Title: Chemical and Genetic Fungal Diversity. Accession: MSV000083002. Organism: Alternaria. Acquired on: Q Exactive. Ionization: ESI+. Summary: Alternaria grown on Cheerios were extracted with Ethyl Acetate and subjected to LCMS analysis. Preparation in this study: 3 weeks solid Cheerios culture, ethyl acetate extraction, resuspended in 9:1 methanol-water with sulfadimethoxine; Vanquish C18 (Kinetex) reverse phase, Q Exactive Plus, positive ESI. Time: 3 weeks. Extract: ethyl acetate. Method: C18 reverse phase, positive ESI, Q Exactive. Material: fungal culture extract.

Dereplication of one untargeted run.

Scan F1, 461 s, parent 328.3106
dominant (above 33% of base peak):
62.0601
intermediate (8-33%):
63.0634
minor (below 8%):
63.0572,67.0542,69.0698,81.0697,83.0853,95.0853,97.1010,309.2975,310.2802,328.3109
Not annotated.

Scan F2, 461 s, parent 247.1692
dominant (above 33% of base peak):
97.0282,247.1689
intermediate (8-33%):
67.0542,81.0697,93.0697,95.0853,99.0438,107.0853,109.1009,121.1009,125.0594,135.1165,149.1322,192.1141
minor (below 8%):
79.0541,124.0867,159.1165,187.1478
The ion is C16H23O2+.
Annotated peaks: 67.0542 C5H7+ | 79.0541 C6H7+ | 81.0697 C6H9+ | 93.0697 C7H9+ | 95.0853 C7H11+ | 97.0282 C5H5O2+ | 99.0438 C5H7O2+ | 107.0853 C8H11+ | 109.1009 C8H13+ | 125.0594 C7H9O2+ | 135.1165 C10H15+ | 149.1322 C11H17+ | 159.1165 C12H15+ | 187.1478 C14H19+ | 192.1141 C12H16O2+• | 247.1689 C16H23O2+ (precursor)

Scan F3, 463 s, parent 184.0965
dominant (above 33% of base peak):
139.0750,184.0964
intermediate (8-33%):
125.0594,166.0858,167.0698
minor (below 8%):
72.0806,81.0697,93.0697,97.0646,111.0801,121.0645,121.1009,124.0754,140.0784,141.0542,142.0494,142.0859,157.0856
Ion C9H14NO3+, likely [M+H]+ of C9H13NO3; structure open.
Annotated peaks: 72.0806 C4H10N+ | 81.0697 C6H9+ | 97.0646 C6H9O+ | 111.0801 C7H11O+ | 121.0645 C8H9O+ | 124.0754 C7H10NO+ | 125.0594 C7H9O2+ | 139.0750 C8H11O2+ | 141.0542 C7H9O3+ | 142.0494 C6H8NO3+ | 142.0859 C7H12NO2+ | 157.0856 C8H13O3+ | 166.0858 C9H12NO2+ | 167.0698 C9H11O3+ | 184.0964 C9H14NO3+ (precursor)
Chance of each structure for C9H13NO3 [M+H]+: 3-Aipta, CC(=O)C1=C(O)C(C(C)C)NC1=O 15% | something else 85%

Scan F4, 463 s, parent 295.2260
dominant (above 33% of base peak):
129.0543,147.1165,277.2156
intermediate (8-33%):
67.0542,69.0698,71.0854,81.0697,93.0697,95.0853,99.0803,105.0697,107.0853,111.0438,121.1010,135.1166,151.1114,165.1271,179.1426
The ion is C18H31O3+.
Annotated peaks: 67.0542 C5H7+ | 69.0698 C5H9+ | 71.0854 C5H11+ | 81.0697 C6H9+ | 93.0697 C7H9+ | 95.0853 C7H11+ | 99.0803 C6H11O+ | 105.0697 C8H9+ | 107.0853 C8H11+ | 111.0438 C6H7O2+ | 129.0543 C6H9O3+ | 135.1166 C10H15+ | 151.1114 C10H15O+ | 165.1271 C11H17O+ | 179.1426 C12H19O+ | 277.2156 C18H29O2+

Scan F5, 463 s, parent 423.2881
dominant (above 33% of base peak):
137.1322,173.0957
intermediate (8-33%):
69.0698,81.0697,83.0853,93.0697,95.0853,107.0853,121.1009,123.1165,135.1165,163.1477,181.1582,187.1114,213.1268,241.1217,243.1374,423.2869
Best ion formula, uncertain: C28H39O3+.
Annotated peaks: 69.0698 C5H9+ | 81.0697 C6H9+ | 83.0853 C6H11+ | 93.0697 C7H9+ | 95.0853 C7H11+ | 107.0853 C8H11+ | 123.1165 C9H15+ | 135.1165 C10H15+ | 137.1322 C10H17+ | 163.1477 C12H19+ | 173.0957 C12H13O+ | 181.1582 C12H21O+ | 187.1114 C13H15O+ | 213.1268 C15H17O+ | 241.1217 C16H17O2+ | 243.1374 C16H19O2+ | 423.2869 C28H39O3+ (precursor)

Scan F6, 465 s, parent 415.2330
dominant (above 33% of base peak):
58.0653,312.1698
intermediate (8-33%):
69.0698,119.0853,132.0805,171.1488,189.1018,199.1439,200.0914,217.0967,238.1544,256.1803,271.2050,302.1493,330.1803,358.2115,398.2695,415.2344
[M+H]+ of C22H30N4O4. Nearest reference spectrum Tentoxin, CC(C)CC1NC(=O)C(C)N(C)C(=O)CNC(=O)C(=Cc2ccccc2)N(C)C1=O; the fit is partial, so an isomer is as likely. (Carboxylic acids and derivatives).
Annotated peaks: 58.0653 C3H8N+ | 69.0698 C5H9+ | 132.0805 C9H10N+ | 171.1488 C9H19N2O+ | 189.1018 C11H13N2O+ | 199.1439 C10H19N2O2+ | 217.0967 C12H13N2O2+ | 238.1544 C12H20N3O2+ | 256.1803 C16H22N3+ | 302.1493 C16H20N3O3+ | 312.1698 C18H22N3O2+ | 330.1803 C18H24N3O3+ | 358.2115 C20H28N3O3+ | 415.2344 C22H31N4O4+ (precursor)

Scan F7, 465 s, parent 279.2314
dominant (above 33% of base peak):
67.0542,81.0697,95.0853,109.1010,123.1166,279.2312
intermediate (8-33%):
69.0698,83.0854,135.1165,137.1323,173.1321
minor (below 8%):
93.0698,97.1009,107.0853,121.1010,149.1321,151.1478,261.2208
The ion is C18H31O2+. Class: Fatty Acyls.
Annotated peaks: 67.0542 C5H7+ | 69.0698 C5H9+ | 81.0697 C6H9+ | 83.0854 C6H11+ | 93.0698 C7H9+ | 95.0853 C7H11+ | 97.1009 C7H13+ | 107.0853 C8H11+ | 109.1010 C8H13+ | 123.1166 C9H15+ | 135.1165 C10H15+ | 137.1323 C10H17+ | 149.1321 C11H17+ | 151.1478 C11H19+ | 261.2208 C18H29O+ | 279.2312 C18H31O2+ (precursor)

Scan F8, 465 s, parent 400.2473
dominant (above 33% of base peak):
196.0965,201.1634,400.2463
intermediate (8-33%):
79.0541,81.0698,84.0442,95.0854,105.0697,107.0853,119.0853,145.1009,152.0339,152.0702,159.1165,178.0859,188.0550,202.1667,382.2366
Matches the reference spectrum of Altersetin. Formula C24H33NO4, ion [M+H]+, structure OC(=C1C(=O)C(C(C)O)N=C1O)C1(C)C(C=CC=CC)C=CC2CC(C)CCC21. Alternative with the same formula: CC=CC=CC1C=CC2CC(C)CCC2C1(C)C(=O)c1c(O)[nH]c(C(C)O)c1O. Belongs to Organoheterocyclic compounds / Pyrrolines.
Annotated peaks: 79.0541 C6H7+ | 81.0698 C6H9+ | 84.0442 C4H6NO+ | 95.0854 C7H11+ | 105.0697 C8H9+ | 107.0853 C8H11+ | 119.0853 C9H11+ | 145.1009 C11H13+ | 152.0339 C7H6NO3+ | 152.0702 C8H10NO2+ | 159.1165 C12H15+ | 178.0859 C10H12NO2+ | 196.0965 C10H14NO3+ | 201.1634 C15H21+ | 382.2366 C24H32NO3+ | 400.2463 C24H34NO4+ (precursor)

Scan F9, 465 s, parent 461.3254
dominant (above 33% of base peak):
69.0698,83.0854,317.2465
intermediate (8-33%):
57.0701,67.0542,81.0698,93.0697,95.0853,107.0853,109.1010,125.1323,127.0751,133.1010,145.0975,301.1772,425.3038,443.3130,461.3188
The ion is C28H45O5+.
Annotated peaks: 57.0701 C4H9+ | 67.0542 C5H7+ | 69.0698 C5H9+ | 81.0698 C6H9+ | 83.0854 C6H11+ | 93.0697 C7H9+ | 95.0853 C7H11+ | 107.0853 C8H11+ | 109.1010 C8H13+ | 125.1323 C9H17+ | 127.0751 C7H11O2+ | 317.2465 C21H33O2+ | 425.3038 C28H41O3+

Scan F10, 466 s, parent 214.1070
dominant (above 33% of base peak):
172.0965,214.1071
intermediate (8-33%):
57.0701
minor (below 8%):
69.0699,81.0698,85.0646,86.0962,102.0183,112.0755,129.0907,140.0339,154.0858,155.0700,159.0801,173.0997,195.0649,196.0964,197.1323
The ion is C10H16NO4+. Possibly formed in the source.
Annotated peaks: 57.0701 C4H9+ | 85.0646 C5H9O+ | 86.0962 C5H12N+ | 140.0339 C6H6NO3+ | 172.0965 C8H14NO3+ | 196.0964 C10H14NO3+ | 214.1071 C10H16NO4+ (precursor)

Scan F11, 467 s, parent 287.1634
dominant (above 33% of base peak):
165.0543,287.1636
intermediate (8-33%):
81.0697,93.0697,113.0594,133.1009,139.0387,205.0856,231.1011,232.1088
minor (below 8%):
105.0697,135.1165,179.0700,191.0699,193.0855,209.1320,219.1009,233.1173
The ion is C18H23O3+.
Annotated peaks: 81.0697 C6H9+ | 93.0697 C7H9+ | 105.0697 C8H9+ | 113.0594 C6H9O2+ | 135.1165 C10H15+ | 139.0387 C7H7O3+ | 165.0543 C9H9O3+ | 179.0700 C10H11O3+ | 191.0699 C11H11O3+ | 193.0855 C11H13O3+ | 205.0856 C12H13O3+ | 209.1320 C16H17+ | 219.1009 C13H15O3+ | 231.1011 C14H15O3+ | 232.1088 C14H16O3+• | 233.1173 C14H17O3+ | 287.1636 C18H23O3+ (precursor)

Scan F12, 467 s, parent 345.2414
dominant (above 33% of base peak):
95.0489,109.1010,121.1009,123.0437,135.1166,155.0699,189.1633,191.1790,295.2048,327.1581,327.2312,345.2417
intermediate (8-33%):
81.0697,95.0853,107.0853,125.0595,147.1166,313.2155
The ion is C22H33O3+. Class: Prenol lipids.
Annotated peaks: 81.0697 C6H9+ | 95.0489 C6H7O+ | 95.0853 C7H11+ | 107.0853 C8H11+ | 109.1010 C8H13+ | 123.0437 C7H7O2+ | 125.0595 C7H9O2+ | 135.1166 C10H15+ | 155.0699 C8H11O3+ | 189.1633 C14H21+ | 191.1790 C14H23+ | 295.2048 C21H27O+ | 313.2155 C21H29O2+ | 327.2312 C22H31O2+ | 345.2417 C22H33O3+ (precursor)
